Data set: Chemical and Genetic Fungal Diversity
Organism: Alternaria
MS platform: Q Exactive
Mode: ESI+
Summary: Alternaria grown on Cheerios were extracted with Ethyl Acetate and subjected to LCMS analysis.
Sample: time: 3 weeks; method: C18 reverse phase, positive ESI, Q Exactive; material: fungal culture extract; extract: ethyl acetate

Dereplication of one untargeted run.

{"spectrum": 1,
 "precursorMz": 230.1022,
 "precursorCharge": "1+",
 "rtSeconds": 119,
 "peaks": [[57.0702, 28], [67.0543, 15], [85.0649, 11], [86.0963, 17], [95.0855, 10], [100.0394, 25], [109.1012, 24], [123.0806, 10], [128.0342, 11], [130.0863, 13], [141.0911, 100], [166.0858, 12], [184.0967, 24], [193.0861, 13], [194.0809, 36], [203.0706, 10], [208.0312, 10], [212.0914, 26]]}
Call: C10H16NO5+; most likely C10H15NO5 as [M+H]+. No structure assigned. (p = 0.79)

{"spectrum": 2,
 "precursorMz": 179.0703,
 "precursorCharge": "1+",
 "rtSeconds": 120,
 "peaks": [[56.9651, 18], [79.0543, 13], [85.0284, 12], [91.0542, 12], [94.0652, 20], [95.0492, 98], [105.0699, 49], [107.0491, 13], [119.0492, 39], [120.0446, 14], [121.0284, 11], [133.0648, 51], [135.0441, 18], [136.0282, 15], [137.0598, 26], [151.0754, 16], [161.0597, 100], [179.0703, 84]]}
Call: The ion is C10H11O3+. (p = 1.00)

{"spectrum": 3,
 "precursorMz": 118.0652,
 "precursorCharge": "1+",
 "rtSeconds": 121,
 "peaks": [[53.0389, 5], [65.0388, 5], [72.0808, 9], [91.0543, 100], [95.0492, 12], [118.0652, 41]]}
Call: The ion is C8H8N+. (p = 1.00)

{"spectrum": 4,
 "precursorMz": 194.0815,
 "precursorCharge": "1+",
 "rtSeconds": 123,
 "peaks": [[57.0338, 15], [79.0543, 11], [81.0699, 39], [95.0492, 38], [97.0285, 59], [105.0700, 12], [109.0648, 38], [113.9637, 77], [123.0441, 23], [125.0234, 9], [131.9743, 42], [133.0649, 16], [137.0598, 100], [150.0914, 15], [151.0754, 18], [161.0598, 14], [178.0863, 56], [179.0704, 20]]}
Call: The ion is C10H12NO3+. (p = 0.96)

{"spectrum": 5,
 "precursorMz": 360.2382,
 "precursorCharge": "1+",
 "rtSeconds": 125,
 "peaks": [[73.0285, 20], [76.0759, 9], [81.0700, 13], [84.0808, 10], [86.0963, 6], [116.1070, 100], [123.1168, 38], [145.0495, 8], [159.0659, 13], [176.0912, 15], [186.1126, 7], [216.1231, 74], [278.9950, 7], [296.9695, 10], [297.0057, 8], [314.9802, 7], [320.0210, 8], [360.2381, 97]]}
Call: C18H34NO6+; most likely C18H33NO6 as [M+H]+. No structure assigned. (p = 0.90)

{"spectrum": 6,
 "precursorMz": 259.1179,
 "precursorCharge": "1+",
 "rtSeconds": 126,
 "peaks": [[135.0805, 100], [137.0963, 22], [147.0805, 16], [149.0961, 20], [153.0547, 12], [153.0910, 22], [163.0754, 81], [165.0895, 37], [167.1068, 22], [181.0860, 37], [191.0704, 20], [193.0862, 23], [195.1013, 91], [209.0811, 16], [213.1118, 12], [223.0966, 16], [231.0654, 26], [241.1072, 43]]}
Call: C12H19O6+; most likely C12H18O6 as [M+H]+. No structure assigned. (p = 0.95)

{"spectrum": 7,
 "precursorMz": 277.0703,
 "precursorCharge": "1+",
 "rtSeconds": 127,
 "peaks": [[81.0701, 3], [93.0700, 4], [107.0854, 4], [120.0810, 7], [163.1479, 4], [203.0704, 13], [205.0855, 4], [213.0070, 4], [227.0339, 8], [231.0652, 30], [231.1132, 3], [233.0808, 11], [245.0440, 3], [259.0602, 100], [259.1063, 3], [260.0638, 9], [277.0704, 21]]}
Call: C14H13O6+; most likely C14H12O6 as [M+H]+. No structure assigned. (p = 0.94)

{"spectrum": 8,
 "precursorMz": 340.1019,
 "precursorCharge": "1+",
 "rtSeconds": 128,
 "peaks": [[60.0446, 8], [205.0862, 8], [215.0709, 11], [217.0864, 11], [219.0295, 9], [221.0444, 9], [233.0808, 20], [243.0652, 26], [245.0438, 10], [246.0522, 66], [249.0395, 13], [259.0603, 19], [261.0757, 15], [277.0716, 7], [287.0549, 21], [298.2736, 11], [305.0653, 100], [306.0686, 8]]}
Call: C15H18NO8+; most likely C15H14O8 as [M+NH4]+. No structure assigned. (p = 0.97).
Ranked candidates for C15H14O8 [M+NH4]+: COc1cc(O)c(C(=O)O)c(C2=CC(=O)OC2(C)CC(=O)O)c1: 0.08 | COc1cc(O)c2c(c1)C1(CC(=O)O)OC(=O)CC1(C)OC2=O: 0.06 | COc1cc(O)c2c(c1)C(=CC(=O)O)C(C)(CC(=O)O)OC2=O: 0.03 | something else: 0.83

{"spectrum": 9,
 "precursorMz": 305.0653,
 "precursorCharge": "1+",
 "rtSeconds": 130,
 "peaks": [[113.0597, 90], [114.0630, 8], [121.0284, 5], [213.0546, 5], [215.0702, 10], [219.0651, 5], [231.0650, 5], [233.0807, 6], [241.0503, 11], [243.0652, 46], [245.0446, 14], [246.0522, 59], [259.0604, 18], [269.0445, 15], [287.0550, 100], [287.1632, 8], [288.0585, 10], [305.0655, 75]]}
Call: The ion is C15H13O7+. (p = 1.00) Possibly an in-source product of 8.

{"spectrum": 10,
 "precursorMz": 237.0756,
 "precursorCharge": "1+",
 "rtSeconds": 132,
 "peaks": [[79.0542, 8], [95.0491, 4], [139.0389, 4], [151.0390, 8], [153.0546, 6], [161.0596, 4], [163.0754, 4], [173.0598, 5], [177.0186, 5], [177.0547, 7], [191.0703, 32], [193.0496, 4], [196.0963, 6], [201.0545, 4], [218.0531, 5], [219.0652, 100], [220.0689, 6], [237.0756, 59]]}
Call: The ion is C12H13O5+. (p = 1.00)

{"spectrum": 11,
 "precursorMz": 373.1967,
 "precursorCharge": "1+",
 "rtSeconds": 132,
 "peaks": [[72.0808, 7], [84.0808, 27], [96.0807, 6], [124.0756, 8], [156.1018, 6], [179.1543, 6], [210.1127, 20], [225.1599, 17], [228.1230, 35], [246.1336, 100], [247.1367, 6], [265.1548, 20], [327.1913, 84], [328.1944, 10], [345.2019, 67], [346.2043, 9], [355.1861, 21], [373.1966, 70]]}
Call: The ion is C17H29N2O7+. (p = 0.99)

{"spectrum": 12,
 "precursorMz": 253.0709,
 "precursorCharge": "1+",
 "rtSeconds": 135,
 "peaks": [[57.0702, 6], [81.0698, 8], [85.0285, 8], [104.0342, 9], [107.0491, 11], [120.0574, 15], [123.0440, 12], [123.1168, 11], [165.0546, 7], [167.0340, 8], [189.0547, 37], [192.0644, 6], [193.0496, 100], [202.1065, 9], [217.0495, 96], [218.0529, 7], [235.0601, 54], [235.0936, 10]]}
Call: C12H13O6+; most likely C12H12O6 as [M+H]+. No structure assigned. (p = 0.98).
Ranked candidates for C12H12O6 [M+H]+: CC1(O)CC(=O)c2c(CC(=O)O)cc(O)cc2O1 (in silico): 0.12 | something else: 0.88

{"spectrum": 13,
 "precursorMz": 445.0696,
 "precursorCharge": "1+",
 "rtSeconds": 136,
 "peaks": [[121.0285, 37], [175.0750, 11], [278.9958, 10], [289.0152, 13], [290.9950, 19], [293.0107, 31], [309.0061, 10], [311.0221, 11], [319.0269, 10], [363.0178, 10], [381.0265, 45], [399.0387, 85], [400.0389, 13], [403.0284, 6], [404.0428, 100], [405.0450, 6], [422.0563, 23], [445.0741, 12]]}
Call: No confident match or formula.

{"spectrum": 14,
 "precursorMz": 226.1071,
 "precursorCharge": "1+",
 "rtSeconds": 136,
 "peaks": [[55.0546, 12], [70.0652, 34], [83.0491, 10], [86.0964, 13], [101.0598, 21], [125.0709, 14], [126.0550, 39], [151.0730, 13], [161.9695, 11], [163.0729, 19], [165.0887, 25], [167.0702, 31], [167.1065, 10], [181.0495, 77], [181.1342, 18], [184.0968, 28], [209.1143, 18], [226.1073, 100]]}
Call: The ion is C11H16NO4+. (p = 0.97)

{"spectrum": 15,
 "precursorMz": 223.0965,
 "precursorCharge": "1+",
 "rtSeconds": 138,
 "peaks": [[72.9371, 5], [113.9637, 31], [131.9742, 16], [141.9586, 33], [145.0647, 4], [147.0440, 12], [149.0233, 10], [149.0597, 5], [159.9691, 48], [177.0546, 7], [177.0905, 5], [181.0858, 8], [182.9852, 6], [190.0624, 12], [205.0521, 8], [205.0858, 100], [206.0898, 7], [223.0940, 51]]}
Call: C12H15O4+; most likely C12H14O4 as [M+H]+. No structure assigned. (p = 0.95)

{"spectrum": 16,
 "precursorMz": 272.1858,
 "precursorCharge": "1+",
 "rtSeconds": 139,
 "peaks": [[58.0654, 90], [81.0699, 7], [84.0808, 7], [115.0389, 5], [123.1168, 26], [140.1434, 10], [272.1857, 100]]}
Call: C14H26NO4+; most likely C14H25NO4 as [M+H]+. No structure assigned. Likely class: Fatty Acyls. (p = 0.97).
Ranked candidates for C14H25NO4 [M+H]+: COC(=O)CCC(=O)OC1CC(C)(C)NC(C)(C)C1: 0.25 | CC1(C)CC(OC(=O)CCCC(=O)O)CC(C)(C)N1: 0.23 | CC(CC(=O)OC1CC(C)(C)NC(C)(C)C1)C(=O)O: 0.04 | something else: 0.48

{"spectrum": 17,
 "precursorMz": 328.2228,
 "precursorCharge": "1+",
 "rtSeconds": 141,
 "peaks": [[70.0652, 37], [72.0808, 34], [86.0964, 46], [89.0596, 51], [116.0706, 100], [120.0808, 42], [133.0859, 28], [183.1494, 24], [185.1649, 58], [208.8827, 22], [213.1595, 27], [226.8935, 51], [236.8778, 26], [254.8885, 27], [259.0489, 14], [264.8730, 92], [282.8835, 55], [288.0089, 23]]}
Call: C16H30N3O4+; most likely C16H29N3O4 as [M+H]+. No structure assigned. (p = 0.96)

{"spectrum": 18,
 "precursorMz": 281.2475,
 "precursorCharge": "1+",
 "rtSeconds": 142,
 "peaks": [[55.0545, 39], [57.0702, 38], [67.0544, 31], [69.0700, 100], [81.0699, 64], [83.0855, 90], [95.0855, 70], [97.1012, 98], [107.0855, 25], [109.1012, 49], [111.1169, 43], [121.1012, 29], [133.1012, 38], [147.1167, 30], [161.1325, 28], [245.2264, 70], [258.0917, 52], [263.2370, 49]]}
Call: The ion is C18H33O2+. Likely class: Fatty Acyls. (p = 1.00)

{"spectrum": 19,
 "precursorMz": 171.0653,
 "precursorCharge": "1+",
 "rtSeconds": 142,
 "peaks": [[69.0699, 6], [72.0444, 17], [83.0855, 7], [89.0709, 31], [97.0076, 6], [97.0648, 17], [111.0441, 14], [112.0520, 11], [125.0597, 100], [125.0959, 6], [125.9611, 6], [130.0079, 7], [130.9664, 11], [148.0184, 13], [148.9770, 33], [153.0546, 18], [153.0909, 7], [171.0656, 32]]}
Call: C8H11O4+; most likely C8H10O4 as [M+H]+. No structure assigned. (p = 0.99).
Ranked candidates for C8H10O4 [M+H]+: Penicillic acid, C=C(C)C(=O)C(=CC(=O)O)OC: 0.15 | 5-hydroxy-4-methoxy-5-prop-1-en-2-ylfuran-2-one, C=C(C)C1(O)OC(=O)C=C1OC: 0.06 | something else: 0.79

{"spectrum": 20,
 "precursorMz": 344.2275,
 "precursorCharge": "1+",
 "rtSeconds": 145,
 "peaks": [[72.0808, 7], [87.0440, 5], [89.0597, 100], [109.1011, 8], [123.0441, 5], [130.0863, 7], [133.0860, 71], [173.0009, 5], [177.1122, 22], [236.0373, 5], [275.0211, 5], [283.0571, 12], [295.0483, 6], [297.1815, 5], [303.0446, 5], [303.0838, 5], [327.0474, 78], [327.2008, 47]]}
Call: C14H30O8, seen as [M+NH4]+; assigned to heptaethylene glycol, OCCOCCOCCOCCOCCOCCOCCO. Likely class: Organooxygen compounds. (p = 0.90).
Ranked candidates for C14H30O8 [M+NH4]+: heptaethylene glycol, OCCOCCOCCOCCOCCOCCOCCO: 0.90 | something else: 0.10

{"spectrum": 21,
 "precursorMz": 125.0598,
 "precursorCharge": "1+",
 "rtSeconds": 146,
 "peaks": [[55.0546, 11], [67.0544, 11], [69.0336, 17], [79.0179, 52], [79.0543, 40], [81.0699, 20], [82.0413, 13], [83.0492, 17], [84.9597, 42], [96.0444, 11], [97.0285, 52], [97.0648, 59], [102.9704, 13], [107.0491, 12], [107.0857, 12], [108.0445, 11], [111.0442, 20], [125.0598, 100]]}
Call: The ion is C7H9O2+. (p = 1.00)

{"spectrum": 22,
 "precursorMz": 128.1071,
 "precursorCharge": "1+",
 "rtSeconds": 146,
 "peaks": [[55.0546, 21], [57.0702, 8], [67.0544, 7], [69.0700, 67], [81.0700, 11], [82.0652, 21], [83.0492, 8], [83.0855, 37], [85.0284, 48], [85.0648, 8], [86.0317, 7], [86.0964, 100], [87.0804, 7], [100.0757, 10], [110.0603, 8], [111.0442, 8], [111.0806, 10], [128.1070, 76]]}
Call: The ion is C7H14NO+. (p = 1.00).
Ranked candidates: 3-Amino-5-methylhexanoic acid, CC(C)CC(N)CC(=O)O as [M+H-H2O]+: 0.24 | 4-butylazetidin-2-one, CCCCC1CC(=O)N1 as [M+H]+: 0.05 | 3-Amino-4-methylhexanoic acid, CCC(C)C(N)CC(=O)O as [M+H-H2O]+: 0.04 | 4-(2-methylpropyl)azetidin-2-one, CC(C)CC1CC(=O)N1 as [M+H]+: 0.03 | something else: 0.64

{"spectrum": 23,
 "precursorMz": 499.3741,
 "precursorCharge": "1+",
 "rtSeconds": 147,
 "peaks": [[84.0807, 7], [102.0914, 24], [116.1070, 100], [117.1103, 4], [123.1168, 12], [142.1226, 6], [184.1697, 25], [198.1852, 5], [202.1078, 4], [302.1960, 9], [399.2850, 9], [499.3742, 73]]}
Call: C27H51N2O6+; most likely C27H50N2O6 as [M+H]+. No structure assigned. (p = 0.97)

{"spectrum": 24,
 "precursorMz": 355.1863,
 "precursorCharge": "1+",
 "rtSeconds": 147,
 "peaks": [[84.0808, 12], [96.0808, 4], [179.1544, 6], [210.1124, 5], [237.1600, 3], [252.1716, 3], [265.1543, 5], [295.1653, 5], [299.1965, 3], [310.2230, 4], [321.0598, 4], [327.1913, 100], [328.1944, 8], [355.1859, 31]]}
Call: The ion is C17H27N2O6+. (p = 0.99)

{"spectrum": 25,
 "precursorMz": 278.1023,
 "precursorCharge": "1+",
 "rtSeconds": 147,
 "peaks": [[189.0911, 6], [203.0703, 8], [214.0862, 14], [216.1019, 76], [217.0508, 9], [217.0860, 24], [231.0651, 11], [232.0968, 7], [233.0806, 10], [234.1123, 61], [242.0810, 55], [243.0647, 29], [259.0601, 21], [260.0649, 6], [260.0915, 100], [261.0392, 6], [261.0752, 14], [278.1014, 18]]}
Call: The ion is C14H16NO5+. (p = 0.99)

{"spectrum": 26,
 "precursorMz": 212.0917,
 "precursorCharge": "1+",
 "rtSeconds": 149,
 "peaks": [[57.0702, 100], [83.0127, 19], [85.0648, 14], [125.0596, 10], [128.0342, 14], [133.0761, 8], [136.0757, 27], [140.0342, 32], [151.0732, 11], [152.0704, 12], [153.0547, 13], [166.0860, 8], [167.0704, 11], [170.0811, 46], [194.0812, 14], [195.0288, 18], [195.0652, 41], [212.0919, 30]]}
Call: The ion is C10H14NO4+. (p = 0.99)

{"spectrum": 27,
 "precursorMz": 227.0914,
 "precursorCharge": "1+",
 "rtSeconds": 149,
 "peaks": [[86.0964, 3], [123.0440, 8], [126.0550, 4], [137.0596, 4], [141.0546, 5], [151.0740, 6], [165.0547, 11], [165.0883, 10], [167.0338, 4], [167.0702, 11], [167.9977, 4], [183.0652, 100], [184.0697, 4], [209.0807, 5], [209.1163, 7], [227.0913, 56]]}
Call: C11H15O5+; most likely C11H14O5 as [M+H]+. No structure assigned. (p = 0.78)

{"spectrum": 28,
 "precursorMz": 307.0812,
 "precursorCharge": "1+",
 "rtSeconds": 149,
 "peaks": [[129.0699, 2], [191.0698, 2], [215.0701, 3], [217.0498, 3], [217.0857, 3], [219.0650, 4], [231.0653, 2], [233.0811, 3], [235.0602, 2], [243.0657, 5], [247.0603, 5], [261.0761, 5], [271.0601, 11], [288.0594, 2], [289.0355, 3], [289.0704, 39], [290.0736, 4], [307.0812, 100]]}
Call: The ion is C15H15O7+. (p = 1.00)

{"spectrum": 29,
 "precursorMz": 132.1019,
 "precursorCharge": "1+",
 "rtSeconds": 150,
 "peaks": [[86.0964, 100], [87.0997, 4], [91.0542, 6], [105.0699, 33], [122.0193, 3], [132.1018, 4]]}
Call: C6H14NO2+; most likely C6H13NO2 as [M+H]+. No structure assigned. Likely class: Carboxylic acids and derivatives. (p = 1.00).
Ranked candidates for C6H13NO2 [M+H]+: Leucine, CC(C)CC(N)C(=O)O: 0.15 | Isoleucine, CCC(C)C(N)C(=O)O: 0.04 | Norleucine, CCCCC(N)C(=O)O: 0.04 | something else: 0.77
